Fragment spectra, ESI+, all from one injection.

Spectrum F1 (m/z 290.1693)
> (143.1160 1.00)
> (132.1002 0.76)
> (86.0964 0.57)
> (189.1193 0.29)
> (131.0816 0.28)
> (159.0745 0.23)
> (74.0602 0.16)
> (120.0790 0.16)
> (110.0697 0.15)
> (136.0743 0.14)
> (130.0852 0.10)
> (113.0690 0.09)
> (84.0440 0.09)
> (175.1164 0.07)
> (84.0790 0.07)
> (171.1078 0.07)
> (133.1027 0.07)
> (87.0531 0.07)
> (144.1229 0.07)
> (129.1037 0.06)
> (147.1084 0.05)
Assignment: Likely formula C12H23N3O5 ([M+H]+, ion C12H24N3O5+). Class: Carboxylic acids and derivatives. Retention time: 1.0 min.
Assigned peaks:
- 74.0602 C3H8NO+
- 84.0440 C4H6NO+
- 84.0790 C5H10N+
- 86.0964 C5H12N+
- 87.0531 C3H7N2O+
- 110.0697 C5H8N3+
- 113.0690 C5H9N2O+
- 130.0852 C6H12NO2+
- 131.0816 C5H11N2O2+
- 132.1002 C6H14NO2+
- 143.1160 C7H15N2O+
- 159.0745 C6H11N2O3+

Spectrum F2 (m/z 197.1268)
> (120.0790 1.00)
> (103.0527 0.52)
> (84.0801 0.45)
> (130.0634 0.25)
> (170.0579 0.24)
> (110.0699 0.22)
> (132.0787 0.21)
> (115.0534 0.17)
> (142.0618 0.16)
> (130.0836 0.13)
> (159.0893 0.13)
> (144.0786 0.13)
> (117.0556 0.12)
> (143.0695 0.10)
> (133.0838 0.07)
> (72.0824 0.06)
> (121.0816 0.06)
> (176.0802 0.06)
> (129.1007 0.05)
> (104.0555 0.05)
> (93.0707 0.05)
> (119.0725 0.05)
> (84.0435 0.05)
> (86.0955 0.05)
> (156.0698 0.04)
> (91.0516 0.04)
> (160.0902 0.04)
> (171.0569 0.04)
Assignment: Ion formula C10H17N2O2+; adduct and structure open. May be an in-source fragment. Retention time: 0.5 min.
Assigned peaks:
- 84.0435 C4H6NO+
- 84.0801 C5H10N+
- 86.0955 C5H12N+
- 103.0527 C8H7+ (loss of C2H10N2O2)
- 115.0534 C9H7+ (loss of CH10N2O2)
- 129.1007 C6H13N2O+ (loss of C4H4O)
- 130.0634 C9H8N+ (loss of CH9NO2)
- 130.0836 C6H12NO2+ (loss of C4H5N)
- 132.0787 C9H10N+ (loss of CH7NO2)
- 144.0786 C10H10N+ (loss of 2 H2O + NH3)

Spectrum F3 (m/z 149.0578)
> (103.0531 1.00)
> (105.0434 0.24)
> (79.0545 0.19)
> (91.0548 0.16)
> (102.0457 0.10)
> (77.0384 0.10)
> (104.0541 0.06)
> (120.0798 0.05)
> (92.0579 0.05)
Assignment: Ion formula C9H9O2+; adduct and structure open. Retention time: 0.5 min.
Assigned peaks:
- 77.0384 C6H5+ (loss of C3H4O2)
- 79.0545 C6H7+ (loss of C3H2O2)
- 91.0548 C7H7+ (loss of C2H2O2)
- 103.0531 C8H7+ (loss of CH2O2)

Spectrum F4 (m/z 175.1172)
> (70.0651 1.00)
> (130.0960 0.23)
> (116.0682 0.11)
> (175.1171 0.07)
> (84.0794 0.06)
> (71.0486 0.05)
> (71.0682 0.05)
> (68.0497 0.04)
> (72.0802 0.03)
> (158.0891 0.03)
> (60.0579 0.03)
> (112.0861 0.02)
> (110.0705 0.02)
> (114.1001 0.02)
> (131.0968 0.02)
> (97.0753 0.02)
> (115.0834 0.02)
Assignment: Ion formula C6H15N4O2+; adduct and structure open. Retention time: 0.3 min.
Assigned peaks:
- 70.0651 C4H8N+
- 71.0486 C4H7O+
- 84.0794 C5H10N+ (loss of CH5N3O2)
- 130.0960 C5H12N3O+ (loss of CH3NO)
- 175.1171 precursor

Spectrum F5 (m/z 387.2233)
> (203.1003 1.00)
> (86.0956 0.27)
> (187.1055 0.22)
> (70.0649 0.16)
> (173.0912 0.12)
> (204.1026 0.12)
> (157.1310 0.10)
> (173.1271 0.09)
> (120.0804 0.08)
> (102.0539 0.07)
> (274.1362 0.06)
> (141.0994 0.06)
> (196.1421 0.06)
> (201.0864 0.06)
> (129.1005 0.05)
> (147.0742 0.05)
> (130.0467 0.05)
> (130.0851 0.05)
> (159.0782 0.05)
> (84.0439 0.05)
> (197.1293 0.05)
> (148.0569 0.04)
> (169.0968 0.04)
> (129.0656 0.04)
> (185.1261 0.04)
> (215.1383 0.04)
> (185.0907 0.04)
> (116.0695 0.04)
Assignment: Likely formula C17H30N4O6 ([M+H]+, ion C17H31N4O6+). Class: Polypeptides. Retention time: 0.6 min.
Assigned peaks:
- 70.0649 C4H8N+
- 84.0439 C4H6NO+
- 86.0956 C5H12N+
- 102.0539 C4H8NO2+
- 129.0656 C5H9N2O2+
- 129.1005 C6H13N2O+
- 130.0851 C6H12NO2+
- 141.0994 C7H13N2O+
- 147.0742 C5H11N2O3+
- 157.1310 C8H17N2O+
- 159.0782 C11H11O+
- 169.0968 C8H13N2O2+
- 173.0912 C7H13N2O3+
- 173.1271 C8H17N2O2+
- 185.1261 C9H17N2O2+
- 187.1055 C8H15N2O3+
- 196.1421 C10H18N3O+
- 197.1293 C15H17+
- 201.0864 C8H13N2O4+
- 203.1003 C8H15N2O4+
- 274.1362 C11H20N3O5+
Chance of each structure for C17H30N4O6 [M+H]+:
- CC(C)CC(N)C(=O)NC(C)C(=O)N1CCCC1C(=O)NC(CO)C(=O)O (in silico): 0.07
- CCC(C)C(N)C(=O)NC(C)C(=O)N1CCCC1C(=O)NC(CO)C(=O)O (in silico): 0.05
- something else: 0.88

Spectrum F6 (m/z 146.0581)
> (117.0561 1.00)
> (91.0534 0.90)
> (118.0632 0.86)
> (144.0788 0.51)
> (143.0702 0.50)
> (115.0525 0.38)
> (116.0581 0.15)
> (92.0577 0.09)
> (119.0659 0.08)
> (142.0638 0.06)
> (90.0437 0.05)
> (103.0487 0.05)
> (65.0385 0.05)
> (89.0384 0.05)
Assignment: Ion formula C9H8NO+; adduct and structure open. Class: Indoles and derivatives. Retention time: 1.0 min.
Assigned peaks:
- 65.0385 C5H5+ (loss of C4H3NO)
- 89.0384 C7H5+ (loss of C2H3NO)
- 91.0534 C7H7+ (loss of C2HNO)
- 118.0632 C8H8N+ (loss of CO)

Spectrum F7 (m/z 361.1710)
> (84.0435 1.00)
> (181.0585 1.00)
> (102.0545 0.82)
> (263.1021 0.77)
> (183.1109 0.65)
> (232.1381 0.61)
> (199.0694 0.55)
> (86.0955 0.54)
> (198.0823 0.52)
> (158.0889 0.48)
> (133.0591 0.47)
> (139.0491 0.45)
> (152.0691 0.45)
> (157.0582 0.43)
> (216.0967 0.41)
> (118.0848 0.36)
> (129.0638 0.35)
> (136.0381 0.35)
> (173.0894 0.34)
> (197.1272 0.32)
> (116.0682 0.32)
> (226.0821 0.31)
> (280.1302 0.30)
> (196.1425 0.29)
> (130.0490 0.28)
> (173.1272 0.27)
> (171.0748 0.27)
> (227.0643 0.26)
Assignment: Likely formula C14H24N4O7 ([M+H]+, ion C14H25N4O7+). Retention time: 0.4 min.
Assigned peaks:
- 84.0435 C4H6NO+
- 86.0955 C5H12N+
- 102.0545 C4H8NO2+
- 118.0848 C5H12NO2+
- 129.0638 C5H9N2O2+
- 130.0490 C5H8NO3+
- 133.0591 C4H9N2O3+
- 136.0381 C7H6NO2+
- 139.0491 C6H7N2O2+
- 152.0691 C8H10NO2+
- 157.0582 C6H9N2O3+
- 171.0748 C7H11N2O3+
- 173.0894 C7H13N2O3+
- 173.1272 C8H17N2O2+
- 181.0585 C8H9N2O3+
- 183.1109 C9H15N2O2+
- 196.1425 C10H18N3O+
- 197.1272 C10H17N2O2+
- 199.0694 C8H11N2O4+
- 216.0967 C8H14N3O4+
- 227.0643 C9H11N2O5+
- 263.1021 C13H15N2O4+ (loss of CH10N2O3)
Chance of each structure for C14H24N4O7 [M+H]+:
- Asn-Glu-Val, CC(C)C(NC(=O)C(CCC(=O)O)NC(=O)C(N)CC(N)=O)C(=O)O: 0.04
- Asp-Gln-Val, CC(C)C(NC(=O)C(CCC(N)=O)NC(=O)C(N)CC(=O)O)C(=O)O: 0.04
- Glu-Asn-Val, CC(C)C(NC(=O)C(CC(N)=O)NC(=O)C(N)CCC(=O)O)C(=O)O: 0.03
- something else: 0.89

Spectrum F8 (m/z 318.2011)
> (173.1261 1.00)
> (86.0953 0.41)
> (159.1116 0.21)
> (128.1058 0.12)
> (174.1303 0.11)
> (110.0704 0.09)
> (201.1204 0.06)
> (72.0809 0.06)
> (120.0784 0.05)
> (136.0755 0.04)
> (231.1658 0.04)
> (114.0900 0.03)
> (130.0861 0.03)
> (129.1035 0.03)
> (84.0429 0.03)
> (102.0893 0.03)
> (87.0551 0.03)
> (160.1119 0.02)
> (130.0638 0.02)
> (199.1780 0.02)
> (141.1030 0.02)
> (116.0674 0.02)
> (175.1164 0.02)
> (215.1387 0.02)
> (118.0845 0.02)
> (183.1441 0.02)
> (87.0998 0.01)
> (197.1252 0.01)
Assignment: Level 3: related to the [M+H]+ ion of Ser-Ile, CCC(C)C(NC(=O)C(N)CO)C(=O)O, with +C5H9NO (+99.0684 Da). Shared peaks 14, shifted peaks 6. Formula C14H27N3O5, [M+H]+. The scaffold is a hypothesis. Retention time: 2.5 min.
Assigned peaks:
- 72.0809 C4H10N+
- 84.0429 C4H6NO+
- 86.0953 C5H12N+
- 87.0551 C3H7N2O+
- 110.0704 C5H8N3+
- 118.0845 C5H12NO2+
- 128.1058 C7H14NO+
- 130.0861 C6H12NO2+
- 159.1116 C7H15N2O2+
- 160.1119 C11H14N+
- 173.1261 C8H17N2O2+
- 197.1252 C10H17N2O2+
- 201.1204 C9H17N2O3+
- 231.1658 C11H23N2O3+ (loss of C3H5NO2)

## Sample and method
Organism or sample type: Mus musculus
Acquired on: impact
Study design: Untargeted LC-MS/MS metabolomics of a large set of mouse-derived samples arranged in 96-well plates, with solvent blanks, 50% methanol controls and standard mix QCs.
Preparation in this study: C18 reversed-phase UHPLC, Bruker Maxis Impact QTOF, positive polarity data-dependent MS/MS; 5 µL injection; samples in 96-well plates.
This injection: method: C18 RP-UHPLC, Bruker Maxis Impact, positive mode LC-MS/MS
